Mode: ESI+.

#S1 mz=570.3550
{86.0962, 62} C5H12N+
{104.1070, 174} C5H14NO+
{125.0015, 39}
{184.0747, 999}
{185.0812, 100} C9H13O4+
{217.1223, 39}
{242.2865, 113}
{313.2740, 70} C19H37O3+
{433.2743, 43}
{442.1737, 48}
{451.2102, 41}
{459.8409, 46}
{462.6593, 39}
{499.8773, 54}
{552.3373, 57}
{568.2603, 40}
{568.3640, 223}
{570.3566, 810} C30H53NO7P+ precursor
Interpretation: Level 3: LPC 22:5 | C30H52NO7P | [M+H]+. RT 504 s.

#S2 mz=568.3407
{86.0961, 36} C5H12N+
{104.1067, 233} C5H14NO+
{125.0002, 83} C2H6O4P+
{184.0744, 738} C5H15NO4P+
{185.0779, 48}
{258.1104, 23}
{507.2508, 57}
{550.3282, 33} C30H49NO6P+ loss of H2O
{566.3213, 105}
{568.3405, 999} C30H51NO7P+ precursor
Interpretation: [M+H]+ of LPC 22:6, C30H50NO7P (rule-based lipid annotation). RT 481 s.

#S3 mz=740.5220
{95.0878, 49}
{117.0586, 41}
{121.1007, 44} C9H13+
{184.0739, 305} C5H15NO4P+
{240.2421, 39}
{265.2528, 45} C18H33O+
{269.2238, 53}
{313.2769, 122} C22H35N+•
{314.2820, 45}
{599.5065, 999} C39H67O4+
{600.5026, 242}
{601.5105, 120}
{603.5366, 221} C39H71O4+
{604.5325, 100} C38H70NO4+
{736.5696, 118}
{738.4461, 49}
{738.4943, 68}
{740.5247, 364} C41H75NO8P+ precursor
Interpretation: Ion formula C41H75NO8P+; adduct and structure open. Class: Glycerophospholipids. Estimated probability 0.99. RT 654 s.

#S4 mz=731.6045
{124.9998, 53} C2H6O4P+
{184.0737, 999} C5H15NO4P+
{185.0783, 61}
{731.6047, 112} C41H84N2O6P+ precursor
Interpretation: sphingomyelin; SM 36:1;O2; C41H83N2O6P; [M+H]+. RT 643 s.

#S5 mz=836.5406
{124.9999, 37}
{184.0742, 999}
{185.0761, 73}
{341.3056, 41} C21H41O3+
{385.2756, 34}
{651.5336, 336}
{652.5370, 187}
{653.5443, 88}
{832.5859, 56}
{833.5833, 61}
{834.5970, 243}
{836.5504, 136} C46H79NO10P+ precursor
Interpretation: Lipid: PS 40:6 (C46H78NO10P, [M+H]+). RT 658 s.

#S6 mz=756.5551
{125.0006, 44} C2H6O4P+
{184.0741, 999} C5H15NO4P+
{185.0786, 41}
{756.5516, 104} C42H79NO8P+ precursor
Interpretation: [M+H]+ of PC 34:3, C42H78NO8P (rule-based lipid annotation). RT 718 s.

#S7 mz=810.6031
{125.0006, 47} C2H6O4P+
{146.9823, 78}
{184.0741, 999} C5H15NO4P+
{185.0784, 38}
{623.5063, 149} C37H70NO4P+•
{624.5091, 62}
{625.5178, 55}
{627.5391, 73}
{806.5753, 77}
{807.5713, 122}
{808.5195, 44}
{808.5864, 192}
{810.6028, 232} C46H85NO8P+ precursor
Interpretation: Ion C46H85NO8P+, likely [M+H]+ of C46H84NO8P; structure open. Class: Glycerophospholipids. Estimated probability 0.94. RT 684 s.

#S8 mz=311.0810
{92.0501, 56} C6H6N+
{108.0436, 94} C6H6NO+
{141.0555, 80} C7H9O3+
{146.9805, 32}
{154.0617, 84} C6H8N3O2+
{155.0666, 69}
{156.0110, 265} C6H6NO2S+
{156.0764, 256} C6H10N3O2+
{157.0818, 41}
{173.0581, 37} C9H7N3O+•
{198.0081, 26}
{218.0204, 78}
{230.0769, 56}
{245.0992, 50}
{262.8404, 31}
{264.0346, 27}
{309.0784, 33}
{311.0789, 999} C12H15N4O4S+ precursor
Interpretation: [M+H]+ of C12H14N4O4S: Sulfadimethoxine, COc1cc(NS(=O)(=O)c2ccc(N)cc2)nc(OC)n1, or an isomer much like it. Class: Benzene and substituted derivatives. Estimated probability 0.93. RT 285 s.
Candidates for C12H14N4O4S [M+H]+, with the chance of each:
Sulfadimethoxine, COc1cc(NS(=O)(=O)c2ccc(N)cc2)nc(OC)n1 (0.37)
sulphamoprine, COc1cc(OC)nc(NS(=O)(=O)c2ccc(N)cc2)n1 (0.09)
Sulfadoxine, COc1ncnc(NS(=O)(=O)c2ccc(N)cc2)c1OC (0.05)
something else (0.49)

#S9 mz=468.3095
{86.0969, 36} C5H12N+
{104.1074, 247} C5H14NO+
{124.9998, 101} C2H6O4P+
{184.0744, 819} C5H15NO4P+
{185.0782, 25}
{258.1139, 33}
{285.2415, 31}
{450.3045, 49}
{468.3095, 999} C22H47NO7P+ precursor
Interpretation: LPC 14:0, C22H46NO7P, [M+H]+; lysophosphatidylcholine by its class-specific fragments. RT 448 s.

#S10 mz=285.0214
{92.0498, 163} C6H6N+
{108.0441, 114} C6H6NO+
{130.0159, 35}
{156.0118, 999} C6H6NO2S+
{157.0112, 47}
{285.0222, 869} C10H10ClN4O2S+ precursor
Interpretation: [M+H]+ of C10H9ClN4O2S: Sulfachloropyridazine, Nc1ccc(S(=O)(=O)Nc2ccc(Cl)nn2)cc1, or an isomer much like it. Class: Benzene and substituted derivatives. Estimated probability 0.94. RT 230 s.
Candidates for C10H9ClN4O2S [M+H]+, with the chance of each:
Sulfachloropyridazine, Nc1ccc(S(=O)(=O)Nc2ccc(Cl)nn2)cc1 (0.45)
Sulfaclozine, Nc1ccc(S(=O)(=O)Nc2cncc(Cl)n2)cc1 (0.04)
something else (0.51)

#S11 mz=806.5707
{86.0968, 35}
{146.9810, 73}
{184.0742, 999} C5H15NO4P+
{185.0776, 42}
{747.4949, 33}
{806.5681, 127} C46H81NO8P+ precursor
Interpretation: Ion C46H81NO8P+, likely [M+H]+ of C46H80NO8P; structure open. Class: Glycerophospholipids. Estimated probability 0.90. RT 607 s.

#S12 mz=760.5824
{125.0005, 40} C2H6O4P+
{184.0743, 999} C5H15NO4P+
{185.0768, 71}
{758.5715, 178}
{760.5842, 176} C42H83NO8P+ precursor
Interpretation: Lipid: PC 34:1 (C42H82NO8P, [M+H]+). RT 490 s.

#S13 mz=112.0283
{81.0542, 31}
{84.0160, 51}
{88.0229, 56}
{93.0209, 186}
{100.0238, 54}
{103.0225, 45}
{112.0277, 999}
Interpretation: No annotation. RT 389 s.

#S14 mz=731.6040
{184.0737, 999} C5H15NO4P+
{185.0781, 50}
{731.6016, 114} C41H84N2O6P+ precursor
Interpretation: sphingomyelin; SM 36:1;O2; C41H83N2O6P; [M+H]+. RT 666 s.

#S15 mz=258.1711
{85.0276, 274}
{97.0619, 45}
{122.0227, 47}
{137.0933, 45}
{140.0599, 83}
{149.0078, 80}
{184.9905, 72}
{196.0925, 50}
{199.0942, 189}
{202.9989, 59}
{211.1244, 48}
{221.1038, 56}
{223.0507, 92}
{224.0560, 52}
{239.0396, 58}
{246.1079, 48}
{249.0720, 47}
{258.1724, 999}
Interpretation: Unknown. RT 206 s.

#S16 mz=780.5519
{124.9996, 44} C2H6O4P+
{146.9819, 63}
{184.0740, 999} C5H15NO4P+
{185.0781, 34}
{780.5522, 319} C44H79NO8P+ precursor
Interpretation: Ion C44H79NO8P+, likely [M+H]+ of C44H78NO8P; structure open. Class: Glycerophospholipids. Estimated probability 0.98. RT 633 s.

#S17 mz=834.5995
{125.0017, 37}
{184.0742, 999} C5H15NO4P+
{185.0772, 37}
{651.5349, 117}
{652.5412, 37}
{830.5665, 32}
{832.5827, 208}
{834.5998, 233} C48H85NO8P+ precursor
Interpretation: PC 40:6, C48H84NO8P, [M+H]+; phosphatidylcholine by its class-specific fragments. RT 707 s.

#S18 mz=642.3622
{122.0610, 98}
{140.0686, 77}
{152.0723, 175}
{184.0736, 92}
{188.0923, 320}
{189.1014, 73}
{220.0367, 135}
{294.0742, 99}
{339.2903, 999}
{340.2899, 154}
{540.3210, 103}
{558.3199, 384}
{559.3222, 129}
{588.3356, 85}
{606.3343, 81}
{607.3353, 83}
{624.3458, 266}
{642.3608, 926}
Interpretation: No annotation. RT 492 s.

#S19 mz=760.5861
{124.9998, 34}
{184.0740, 999} C5H15NO4P+
{185.0782, 47}
{758.5741, 196}
{760.5837, 171} C42H83NO8P+ precursor
Interpretation: Lipid: PC 34:1 (C42H82NO8P, [M+H]+). RT 524 s.

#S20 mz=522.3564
{104.1069, 168} C5H14NO+
{125.0005, 48} C2H6O4P+
{184.0741, 634} C5H15NO4P+
{185.0781, 33}
{339.2899, 39} C21H39O3+
{504.3404, 43}
{522.3558, 999} C26H53NO7P+ precursor
Interpretation: Lipid: LPC 18:1 (C26H52NO7P, [M+H]+). RT 505 s.

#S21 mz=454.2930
{149.0071, 32}
{184.0785, 34}
{216.0630, 58} C5H15NO6P+
{282.2798, 103} C18H36NO+
{283.2859, 43}
{313.2744, 999} C19H37O3+
{314.2779, 156}
{315.2764, 47}
{330.7932, 34}
{342.1502, 43}
{354.7290, 41}
{393.2427, 74} C19H38O6P+ loss of C2H7NO
{404.7211, 36}
{436.2834, 240} C21H43NO6P+ loss of H2O
{437.2865, 87}
{446.9703, 34}
{452.5310, 43}
{454.2928, 895} C21H45NO7P+ precursor
Interpretation: Lipid: LPE 16:0 (C21H44NO7P, [M+H]+). RT 489 s.

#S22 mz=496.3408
{124.9999, 56} C2H6O4P+
{184.0740, 999} C5H15NO4P+
{185.0759, 51}
{313.2744, 37}
{496.3425, 624} C24H51NO7P+ precursor
Interpretation: Ion formula C24H51NO7P+; adduct and structure open. Class: Glycerophospholipids. Estimated probability 0.99. RT 484 s.

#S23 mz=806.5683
{125.0015, 30}
{146.9824, 79}
{184.0742, 999} C5H15NO4P+
{185.0783, 63}
{747.4955, 35}
{802.5356, 41}
{803.5332, 46}
{804.5380, 32}
{806.5676, 347} C46H81NO8P+ precursor
Interpretation: Ion C46H81NO8P+, likely [M+H]+ of C46H80NO8P; structure open. Class: Glycerophospholipids. Estimated probability 0.90. RT 639 s.

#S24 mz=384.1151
{136.0619, 78} C5H6N5+ protonated adenine
{162.0765, 128}
{188.0558, 57}
{192.0523, 127} C7H6N5O2+
{206.0689, 32}
{234.0636, 40}
{252.0730, 999} C9H10N5O4+
{253.0728, 66} C13H9N4O2+
{384.1187, 768} C14H18N5O8+ precursor
Interpretation: [M+H]+ of S-N6-succinyladenosine (C14H17N5O8); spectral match. C1(CO)OC(n2cnc3c(NC(CC(=O)O)C(=O)O)ncnc32)C(O)C1O. (Purine nucleosides). RT 142 s.

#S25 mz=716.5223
{109.1065, 37}
{123.1170, 31}
{125.0030, 37}
{147.1175, 35}
{164.0210, 42}
{184.0744, 672} C5H15NO4P+
{185.0818, 59} C9H13O4+
{204.0846, 35}
{237.2181, 34}
{239.2395, 32}
{313.2741, 58} C19H37O3+
{341.3060, 33}
{575.5050, 999} C37H67O4+
{576.3716, 32}
{576.5084, 519} C33H71NO4P+
{577.5069, 78}
{714.5667, 37}
{716.5217, 334} C39H75NO8P+ precursor
Interpretation: Ion formula C39H75NO8P+; adduct and structure open. Class: Glycerophospholipids. Estimated probability 1.00. RT 672 s.

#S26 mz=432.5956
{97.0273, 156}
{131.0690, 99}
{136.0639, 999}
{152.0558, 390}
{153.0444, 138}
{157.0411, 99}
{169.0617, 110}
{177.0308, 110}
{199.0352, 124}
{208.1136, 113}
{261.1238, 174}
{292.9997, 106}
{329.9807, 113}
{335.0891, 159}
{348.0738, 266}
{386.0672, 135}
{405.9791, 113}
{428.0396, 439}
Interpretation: Unassigned. RT 159 s.

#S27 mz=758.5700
{125.0000, 36}
{184.0745, 999} C5H15NO4P+
{185.0752, 75}
{758.5713, 213} C42H81NO8P+ precursor
Interpretation: Level 3: PC 34:2 | C42H80NO8P | [M+H]+. RT 508 s.

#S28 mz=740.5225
{119.0862, 32}
{133.1007, 44} C10H13+
{147.1180, 32}
{184.0722, 308} C5H15NO4P+
{189.1594, 33}
{203.1827, 72}
{313.2734, 242} C19H37O3+
{314.2783, 44}
{330.2723, 62}
{361.2715, 42} C23H37O3+
{599.3994, 38}
{599.5045, 999} C39H67O4+
{600.5061, 452}
{601.5145, 79}
{603.5421, 82}
{725.5532, 36}
{736.5831, 46}
{740.5241, 432} C41H75NO8P+ precursor
Interpretation: Ion formula C41H75NO8P+; adduct and structure open. Class: Glycerophospholipids. Estimated probability 1.00. RT 624 s.

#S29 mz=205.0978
{118.0653, 42} C8H8N+ loss of C3H5NO2
{132.0801, 43} C9H10N+ loss of C2H3NO2
{144.0802, 58} C10H10N+ loss of CH3NO2
{146.0600, 184} C9H8NO+ loss of C2H5NO
{159.0933, 57}
{170.0600, 39} C11H8NO+ loss of H2O + NH3
{188.0712, 999} C11H10NO2+ loss of NH3
{189.0733, 90}
{205.0975, 268} C11H13N2O2+ precursor
Interpretation: Putatively Tryptophan (C11H12N2O2, [M+H]+): NC(Cc1c[nH]c2ccccc12)C(=O)O Alternative with the same formula: O=C(O)CNCc1c[nH]c2ccccc12. Compound class: Organoheterocyclic compounds > Indoles and derivatives. RT 130 s.

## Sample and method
Species: Mus musculus
Instrument: Bruker impact HD (Q-TOF)
Preparation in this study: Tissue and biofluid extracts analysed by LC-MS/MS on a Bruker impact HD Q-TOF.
Treatment: poly(I:C) (maternal immune stimulation)
Time: embryonic day 17.5
Material: fetal liver
Title: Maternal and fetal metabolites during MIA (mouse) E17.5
